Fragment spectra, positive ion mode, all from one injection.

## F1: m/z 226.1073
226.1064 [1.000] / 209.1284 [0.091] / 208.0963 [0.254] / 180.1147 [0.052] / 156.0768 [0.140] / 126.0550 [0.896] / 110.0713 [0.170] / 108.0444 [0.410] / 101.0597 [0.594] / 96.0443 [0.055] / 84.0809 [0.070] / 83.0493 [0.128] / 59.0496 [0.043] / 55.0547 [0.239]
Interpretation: Ion C11H16NO4+, likely [M+H]+ of C11H15NO4; structure open. (p = 0.85). RT = 0.4 min.
Fragment ions: 55.0547 C4H7+; 59.0496 C3H7O+; 83.0493 C5H7O+; 84.0809 C5H10N+; 96.0443 C5H6NO+; 101.0597 C5H9O2+; 108.0444 C6H6NO+; 126.0550 C6H8NO2+; 208.0963 C11H14NO3+ (loss of H2O); 226.1064 precursor

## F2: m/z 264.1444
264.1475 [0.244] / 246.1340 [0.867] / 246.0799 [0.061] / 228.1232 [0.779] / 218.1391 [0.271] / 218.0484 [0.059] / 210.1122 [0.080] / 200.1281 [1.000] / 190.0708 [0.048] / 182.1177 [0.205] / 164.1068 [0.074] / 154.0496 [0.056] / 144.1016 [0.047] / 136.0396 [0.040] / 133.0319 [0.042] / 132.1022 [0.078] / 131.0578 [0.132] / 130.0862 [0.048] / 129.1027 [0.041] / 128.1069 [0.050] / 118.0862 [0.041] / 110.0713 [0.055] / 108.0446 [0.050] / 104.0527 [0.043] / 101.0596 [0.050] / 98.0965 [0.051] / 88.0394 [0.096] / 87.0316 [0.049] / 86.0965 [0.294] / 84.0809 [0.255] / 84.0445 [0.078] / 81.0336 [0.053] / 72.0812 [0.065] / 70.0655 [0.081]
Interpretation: Ion C11H22NO6+, likely [M+H]+ of C11H21NO6; structure open. (p = 0.96). RT = 0.4 min.
Fragment ions: 70.0655 C4H8N+; 72.0812 C4H10N+; 81.0336 C5H5O+; 84.0445 C4H6NO+; 84.0809 C5H10N+; 86.0965 C5H12N+; 88.0394 C3H6NO2+; 98.0965 C6H12N+; 101.0596 C5H9O2+; 108.0446 C6H6NO+; 118.0862 C5H12NO2+; 128.1069 C7H14NO+; 130.0862 C6H12NO2+; 132.1022 C6H14NO2+; 136.0396 C7H6NO2+; 144.1016 C7H14NO2+; 164.1068 C10H14NO+; 182.1177 C10H16NO2+ (loss of CH6O4); 190.0708 C7H12NO5+ (loss of C4H10O); 200.1281 C10H18NO3+ (loss of CH2O2 + H2O); 210.1122 C11H16NO3+ (loss of 3 H2O); 218.1391 C10H20NO4+ (loss of CH2O2); 228.1232 C11H18NO4+ (loss of 2 H2O); 246.1340 C11H20NO5+ (loss of H2O); 264.1475 precursor
Chance of each structure for C11H21NO6 [M+H]+: 19% CC(C)CC(NCC(=O)C(O)C(O)CO)C(=O)O; 6% CC(C)CC(NCC1(O)OCC(O)C1O)C(=O)O (in silico); 75% something else

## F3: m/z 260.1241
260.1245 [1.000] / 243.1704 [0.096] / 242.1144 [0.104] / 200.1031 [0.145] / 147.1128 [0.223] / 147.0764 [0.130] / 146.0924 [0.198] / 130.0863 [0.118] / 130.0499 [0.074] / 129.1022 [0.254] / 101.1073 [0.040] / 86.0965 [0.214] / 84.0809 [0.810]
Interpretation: Ion C10H18N3O5+, likely [M+H]+ of C10H17N3O5; structure open. (p = 0.96). RT = 0.4 min.
Fragment ions: 84.0809 C5H10N+; 86.0965 C5H12N+; 101.1073 C5H13N2+; 129.1022 C6H13N2O+; 130.0499 C5H8NO3+; 130.0863 C6H12NO2+; 146.0924 C5H12N3O2+; 147.0764 C5H11N2O3+; 147.1128 C6H15N2O2+; 200.1031 C8H14N3O3+ (loss of C2H4O2); 242.1144 C10H16N3O4+ (loss of H2O); 260.1245 precursor

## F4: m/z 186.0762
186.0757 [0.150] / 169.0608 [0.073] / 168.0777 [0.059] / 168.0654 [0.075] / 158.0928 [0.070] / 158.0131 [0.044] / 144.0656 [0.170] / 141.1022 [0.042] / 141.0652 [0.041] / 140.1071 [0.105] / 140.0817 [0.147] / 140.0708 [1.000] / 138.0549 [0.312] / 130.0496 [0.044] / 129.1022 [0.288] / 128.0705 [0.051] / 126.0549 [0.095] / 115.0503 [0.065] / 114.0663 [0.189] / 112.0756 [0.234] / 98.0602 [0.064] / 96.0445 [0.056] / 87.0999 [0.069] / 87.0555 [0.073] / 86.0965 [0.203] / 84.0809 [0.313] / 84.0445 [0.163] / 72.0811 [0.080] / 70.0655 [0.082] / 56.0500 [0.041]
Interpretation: Ion formula C8H12NO4+; adduct and structure open. (p = 1.00). RT = 0.5 min.
Fragment ions: 56.0500 C3H6N+; 70.0655 C4H8N+; 72.0811 C4H10N+; 84.0445 C4H6NO+; 84.0809 C5H10N+; 86.0965 C5H12N+ (loss of C3O4); 96.0445 C5H6NO+ (loss of C3H6O3); 98.0602 C5H8NO+ (loss of C3H4O3); 112.0756 C6H10NO+ (loss of C2H2O3); 126.0549 C6H8NO2+ (loss of C2H4O2); 128.0705 C6H10NO2+ (loss of C2H2O2); 130.0496 C5H8NO3+ (loss of C3H4O); 138.0549 C7H8NO2+ (loss of CH4O2); 140.0708 C7H10NO2+ (loss of CH2O2); 144.0656 C6H10NO3+ (loss of C2H2O); 168.0654 C8H10NO3+ (loss of H2O); 186.0757 precursor

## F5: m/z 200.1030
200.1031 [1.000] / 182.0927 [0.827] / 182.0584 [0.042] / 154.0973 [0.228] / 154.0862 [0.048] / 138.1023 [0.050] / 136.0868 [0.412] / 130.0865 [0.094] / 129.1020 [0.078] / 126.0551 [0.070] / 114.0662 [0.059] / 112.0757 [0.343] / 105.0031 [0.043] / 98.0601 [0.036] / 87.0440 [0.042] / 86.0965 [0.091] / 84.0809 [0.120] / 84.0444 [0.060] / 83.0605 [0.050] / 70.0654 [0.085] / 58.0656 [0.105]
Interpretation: Ion formula probably C8H14N3O3+. (p = 0.89). RT = 0.4 min.
Fragment ions: 58.0656 C3H8N+; 70.0654 C4H8N+; 83.0605 C4H7N2+; 84.0444 C4H6NO+; 84.0809 C5H10N+; 86.0965 C5H12N+; 87.0440 C4H7O2+; 98.0601 C5H8NO+; 112.0757 C6H10NO+ (loss of C2H4N2O2); 114.0662 C4H8N3O+ (loss of C4H6O2); 126.0551 C6H8NO2+ (loss of C2H6N2O); 129.1020 C6H13N2O+ (loss of C2HNO2); 130.0865 C6H12NO2+ (loss of C2H2N2O); 136.0868 C7H10N3+ (loss of CH2O2 + H2O); 138.1023 C7H12N3+ (loss of CH2O3); 154.0973 C7H12N3O+ (loss of CH2O2); 182.0927 C8H12N3O2+ (loss of H2O); 200.1031 precursor

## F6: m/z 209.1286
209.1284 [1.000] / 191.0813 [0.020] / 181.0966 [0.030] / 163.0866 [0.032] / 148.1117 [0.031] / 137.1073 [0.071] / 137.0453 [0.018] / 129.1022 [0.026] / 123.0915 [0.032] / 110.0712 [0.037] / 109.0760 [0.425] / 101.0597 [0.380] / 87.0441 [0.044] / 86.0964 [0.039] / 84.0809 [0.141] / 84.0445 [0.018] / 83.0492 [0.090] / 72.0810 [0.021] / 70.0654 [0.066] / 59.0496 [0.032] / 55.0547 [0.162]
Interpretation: Ion formula C11H17N2O2+; adduct and structure open. (p = 0.92). RT = 0.4 min.
Fragment ions: 55.0547 C4H7+; 59.0496 C3H7O+; 70.0654 C4H8N+; 72.0810 C4H10N+; 83.0492 C5H7O+; 84.0445 C4H6NO+; 84.0809 C5H10N+; 86.0964 C5H12N+; 87.0441 C4H7O2+; 101.0597 C5H9O2+; 109.0760 C6H9N2+; 123.0915 C7H11N2+ (loss of C4H6O2); 129.1022 C6H13N2O+ (loss of C5H4O); 137.1073 C8H13N2+ (loss of C3H4O2); 148.1117 C10H14N+ (loss of CH3NO2); 163.0866 C9H11N2O+ (loss of C2H6O); 181.0966 C9H13N2O2+ (loss of C2H4); 209.1284 precursor

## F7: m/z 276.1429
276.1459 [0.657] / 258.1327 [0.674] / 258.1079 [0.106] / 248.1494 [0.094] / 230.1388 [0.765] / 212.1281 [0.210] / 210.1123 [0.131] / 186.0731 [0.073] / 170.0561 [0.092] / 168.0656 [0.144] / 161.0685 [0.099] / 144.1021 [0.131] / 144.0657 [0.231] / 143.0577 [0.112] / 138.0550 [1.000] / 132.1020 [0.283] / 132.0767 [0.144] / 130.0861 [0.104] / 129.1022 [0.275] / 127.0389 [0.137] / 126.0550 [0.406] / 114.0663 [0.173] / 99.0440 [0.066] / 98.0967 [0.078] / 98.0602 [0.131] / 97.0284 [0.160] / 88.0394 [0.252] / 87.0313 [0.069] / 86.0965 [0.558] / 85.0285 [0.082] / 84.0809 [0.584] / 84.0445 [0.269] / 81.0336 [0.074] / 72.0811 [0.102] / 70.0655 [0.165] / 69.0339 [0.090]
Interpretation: Ion formula C12H22NO6+; adduct and structure open. Class: Carboxylic acids and derivatives. (p = 0.98). RT = 0.4 min.
Fragment ions: 69.0339 C4H5O+; 70.0655 C4H8N+; 72.0811 C4H10N+; 81.0336 C5H5O+; 84.0445 C4H6NO+; 84.0809 C5H10N+; 85.0285 C4H5O2+; 86.0965 C5H12N+; 88.0394 C3H6NO2+; 97.0284 C5H5O2+; 98.0602 C5H8NO+; 98.0967 C6H12N+; 99.0440 C5H7O2+; 126.0550 C6H8NO2+; 127.0389 C6H7O3+; 130.0861 C6H12NO2+; 132.1020 C6H14NO2+; 138.0550 C7H8NO2+; 144.0657 C6H10NO3+; 144.1021 C7H14NO2+; 210.1123 C11H16NO3+ (loss of CH6O3); 212.1281 C11H18NO3+ (loss of CH2O2 + H2O); 230.1388 C11H20NO4+ (loss of CH2O2); 248.1494 C11H22NO5+ (loss of CO); 276.1459 precursor
Chance of each structure for C12H23NO7 [M+H-H2O]+: 14% CC(C)CC(NCC(=O)C(O)C(O)C(O)CO)C(=O)O; 86% something else

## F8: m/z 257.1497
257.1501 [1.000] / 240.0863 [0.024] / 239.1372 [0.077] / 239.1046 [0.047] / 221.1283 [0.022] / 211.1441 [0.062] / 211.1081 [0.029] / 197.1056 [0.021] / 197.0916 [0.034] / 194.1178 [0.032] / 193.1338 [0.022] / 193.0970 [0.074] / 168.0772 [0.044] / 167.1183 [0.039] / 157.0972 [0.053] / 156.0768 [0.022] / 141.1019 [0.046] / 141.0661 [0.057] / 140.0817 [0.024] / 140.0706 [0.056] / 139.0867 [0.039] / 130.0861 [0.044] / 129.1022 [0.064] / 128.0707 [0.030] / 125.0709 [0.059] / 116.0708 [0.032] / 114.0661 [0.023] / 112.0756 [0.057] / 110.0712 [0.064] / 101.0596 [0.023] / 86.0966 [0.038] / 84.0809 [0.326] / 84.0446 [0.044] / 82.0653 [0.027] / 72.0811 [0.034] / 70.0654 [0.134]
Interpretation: Ion formula probably C12H21N2O4+. (p = 0.70). RT = 0.4 min.
Fragment ions: 70.0654 C4H8N+; 72.0811 C4H10N+; 82.0653 C5H8N+; 84.0446 C4H6NO+; 84.0809 C5H10N+; 86.0966 C5H12N+; 101.0596 C5H9O2+; 112.0756 C6H10NO+; 116.0708 C5H10NO2+; 125.0709 C6H9N2O+; 128.0707 C6H10NO2+; 129.1022 C6H13N2O+; 130.0861 C6H12NO2+; 139.0867 C7H11N2O+; 140.0706 C7H10NO2+; 141.0661 C6H9N2O2+; 141.1019 C7H13N2O+; 157.0972 C7H13N2O2+; 167.1183 C9H15N2O+ (loss of C3H6O3); 168.0772 C9H12O3+•; 193.0970 C10H13N2O2+ (loss of C2H8O2); 193.1338 C11H17N2O+ (loss of CH2O2 + H2O); 194.1178 C11H16NO2+ (loss of CH5NO2); 197.0916 C9H13N2O3+ (loss of C3H8O); 211.1081 C10H15N2O3+ (loss of C2H6O); 211.1441 C11H19N2O2+ (loss of CH2O2); 221.1283 C12H17N2O2+ (loss of 2 H2O); 257.1501 precursor

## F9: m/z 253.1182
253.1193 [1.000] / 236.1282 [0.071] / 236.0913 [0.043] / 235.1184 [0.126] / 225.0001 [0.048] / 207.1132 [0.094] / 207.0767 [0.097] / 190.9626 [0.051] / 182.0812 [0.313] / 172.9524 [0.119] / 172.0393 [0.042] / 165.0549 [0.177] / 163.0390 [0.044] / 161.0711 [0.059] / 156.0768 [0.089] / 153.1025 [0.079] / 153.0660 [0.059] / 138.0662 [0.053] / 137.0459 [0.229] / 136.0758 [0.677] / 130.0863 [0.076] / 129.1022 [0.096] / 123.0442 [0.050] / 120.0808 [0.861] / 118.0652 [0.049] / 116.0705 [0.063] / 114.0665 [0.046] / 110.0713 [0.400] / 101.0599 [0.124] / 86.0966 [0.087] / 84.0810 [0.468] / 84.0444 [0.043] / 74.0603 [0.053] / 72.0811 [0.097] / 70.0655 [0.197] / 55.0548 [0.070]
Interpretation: Ion C12H17N2O4+, likely [M+H]+ of C12H16N2O4; structure open. (p = 0.93). RT = 0.4 min.
Fragment ions: 55.0548 C4H7+; 70.0655 C4H8N+; 72.0811 C4H10N+; 74.0603 C3H8NO+; 84.0444 C4H6NO+; 84.0810 C5H10N+; 86.0966 C5H12N+; 101.0599 C5H9O2+; 116.0705 C5H10NO2+; 118.0652 C8H8N+; 120.0808 C8H10N+; 123.0442 C7H7O2+; 129.1022 C6H13N2O+; 130.0863 C6H12NO2+; 136.0758 C8H10NO+; 153.0660 C7H9N2O2+; 153.1025 C8H13N2O+; 161.0711 C9H9N2O+ (loss of C3H8O3); 163.0390 C9H7O3+ (loss of C3H10N2O); 165.0549 C9H9O3+ (loss of C3H8N2O); 172.0393 C10H6NO2+ (loss of C2H11NO2); 182.0812 C9H12NO3+ (loss of C3H5NO); 207.0767 C10H11N2O3+ (loss of C2H6O); 207.1132 C11H15N2O2+ (loss of CH2O2); 236.0913 C12H14NO4+ (loss of NH3); 253.1193 precursor
Chance of each structure for C12H16N2O4 [M+H]+: 18% CC(N)C(=O)NC(Cc1ccc(O)cc1)C(=O)O; 82% something else

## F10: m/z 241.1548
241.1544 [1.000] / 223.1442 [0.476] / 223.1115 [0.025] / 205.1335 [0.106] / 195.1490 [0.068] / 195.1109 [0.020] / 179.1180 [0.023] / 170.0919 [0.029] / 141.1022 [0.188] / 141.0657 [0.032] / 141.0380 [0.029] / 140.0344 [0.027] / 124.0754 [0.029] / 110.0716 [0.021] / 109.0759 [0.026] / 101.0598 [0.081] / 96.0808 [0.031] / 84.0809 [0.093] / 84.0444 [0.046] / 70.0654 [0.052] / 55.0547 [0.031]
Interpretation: Ion formula C12H21N2O3+; adduct and structure open. (p = 0.99). RT = 0.4 min.
Fragment ions: 55.0547 C4H7+; 70.0654 C4H8N+; 84.0444 C4H6NO+; 84.0809 C5H10N+; 96.0808 C6H10N+; 101.0598 C5H9O2+; 109.0759 C6H9N2+; 124.0754 C7H10NO+; 140.0344 C6H6NO3+; 141.0657 C6H9N2O2+; 141.1022 C7H13N2O+; 179.1180 C10H15N2O+ (loss of C2H6O2); 195.1490 C11H19N2O+ (loss of CH2O2); 205.1335 C12H17N2O+ (loss of 2 H2O); 223.1442 C12H19N2O2+ (loss of H2O); 241.1544 precursor
Chance of each structure for C12H20N2O3 [M+H]+: 17% O=C(O)CCCCN1CCCC2C(=O)NCC21; 83% something else

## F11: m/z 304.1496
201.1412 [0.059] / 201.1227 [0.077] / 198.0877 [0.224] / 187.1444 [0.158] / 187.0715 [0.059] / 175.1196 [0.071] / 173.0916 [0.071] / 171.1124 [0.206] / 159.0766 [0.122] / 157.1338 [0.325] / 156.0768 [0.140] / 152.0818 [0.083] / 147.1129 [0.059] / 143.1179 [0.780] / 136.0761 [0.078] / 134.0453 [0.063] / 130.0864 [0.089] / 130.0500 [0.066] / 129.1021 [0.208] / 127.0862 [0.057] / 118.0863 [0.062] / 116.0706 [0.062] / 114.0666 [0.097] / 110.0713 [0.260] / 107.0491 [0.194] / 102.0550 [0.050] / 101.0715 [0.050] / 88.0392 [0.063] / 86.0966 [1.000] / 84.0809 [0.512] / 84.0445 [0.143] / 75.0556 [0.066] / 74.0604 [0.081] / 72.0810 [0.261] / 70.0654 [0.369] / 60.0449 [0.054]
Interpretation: Ion C12H22N3O6+, likely [M+H]+ of C12H21N3O6; structure open. (p = 0.94). RT = 0.5 min.
Fragment ions: 60.0449 C2H6NO+; 70.0654 C4H8N+; 72.0810 C4H10N+; 74.0604 C3H8NO+; 75.0556 C2H7N2O+; 84.0445 C4H6NO+; 84.0809 C5H10N+; 86.0966 C5H12N+; 88.0392 C3H6NO2+; 101.0715 C4H9N2O+; 102.0550 C4H8NO2+; 107.0491 C7H7O+; 110.0713 C5H8N3+; 114.0666 C4H8N3O+; 116.0706 C5H10NO2+; 118.0863 C5H12NO2+; 127.0862 C6H11N2O+; 129.1021 C6H13N2O+; 130.0500 C5H8NO3+; 130.0864 C6H12NO2+; 134.0453 C4H8NO4+; 136.0761 C8H10NO+; 143.1179 C7H15N2O+; 147.1129 C6H15N2O2+; 152.0818 C7H10N3O+; 156.0768 C6H10N3O2+; 157.1338 C8H17N2O+; 159.0766 C6H11N2O3+; 171.1124 C8H15N2O2+; 173.0916 C7H13N2O3+; 187.0715 C7H11N2O4+; 187.1444 C9H19N2O2+; 198.0877 C8H12N3O3+; 201.1227 C9H17N2O3+
Chance of each structure for C12H21N3O6 [M+H]+: 10% Gly-Ile-Asp, CCC(C)C(NC(=O)CN)C(=O)NC(CC(=O)O)C(=O)O; 6% Gly-Leu-Asp, CC(C)CC(NC(=O)CN)C(=O)NC(CC(=O)O)C(=O)O; 84% something else

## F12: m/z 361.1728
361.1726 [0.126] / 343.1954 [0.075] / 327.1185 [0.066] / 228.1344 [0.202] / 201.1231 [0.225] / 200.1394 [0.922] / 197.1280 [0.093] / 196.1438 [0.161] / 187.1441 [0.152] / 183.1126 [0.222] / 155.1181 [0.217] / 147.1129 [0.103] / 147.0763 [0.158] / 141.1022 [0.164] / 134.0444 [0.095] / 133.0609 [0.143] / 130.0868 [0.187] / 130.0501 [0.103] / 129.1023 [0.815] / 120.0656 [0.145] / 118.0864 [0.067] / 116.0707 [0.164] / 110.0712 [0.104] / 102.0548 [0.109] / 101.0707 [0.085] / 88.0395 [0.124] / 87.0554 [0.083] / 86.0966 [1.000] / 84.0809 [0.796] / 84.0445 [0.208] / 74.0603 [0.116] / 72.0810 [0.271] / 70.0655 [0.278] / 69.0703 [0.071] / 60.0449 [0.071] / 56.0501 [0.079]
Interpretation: Ion C14H25N4O7+, likely [M+H]+ of C14H24N4O7; structure open. (p = 0.92). RT = 0.5 min.
Fragment ions: 56.0501 C3H6N+; 60.0449 C2H6NO+; 69.0703 C5H9+; 70.0655 C4H8N+; 72.0810 C4H10N+; 74.0603 C3H8NO+; 84.0445 C4H6NO+; 84.0809 C5H10N+; 86.0966 C5H12N+; 87.0554 C3H7N2O+; 88.0395 C3H6NO2+; 101.0707 C4H9N2O+; 102.0548 C4H8NO2+; 110.0712 C5H8N3+; 116.0707 C5H10NO2+; 118.0864 C5H12NO2+; 120.0656 C4H10NO3+; 129.1023 C6H13N2O+; 130.0501 C5H8NO3+; 130.0868 C6H12NO2+; 133.0609 C4H9N2O3+; 134.0444 C4H8NO4+; 141.1022 C7H13N2O+; 147.0763 C5H11N2O3+; 147.1129 C6H15N2O2+; 155.1181 C8H15N2O+; 183.1126 C9H15N2O2+; 187.1441 C9H19N2O2+; 196.1438 C10H18N3O+; 197.1280 C10H17N2O2+; 200.1394 C9H18N3O2+; 201.1231 C9H17N2O3+; 228.1344 C10H18N3O3+; 361.1726 precursor

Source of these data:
Sample origin: Homo sapiens
Mass spectrometer: Q Exactive
Sample metadata: treatment: Rox diet; time: 14 days before diet; clinical group: rheumatoid arthritis; material: feces
Study: Pilot Data - Human Rheumatoid arthritis
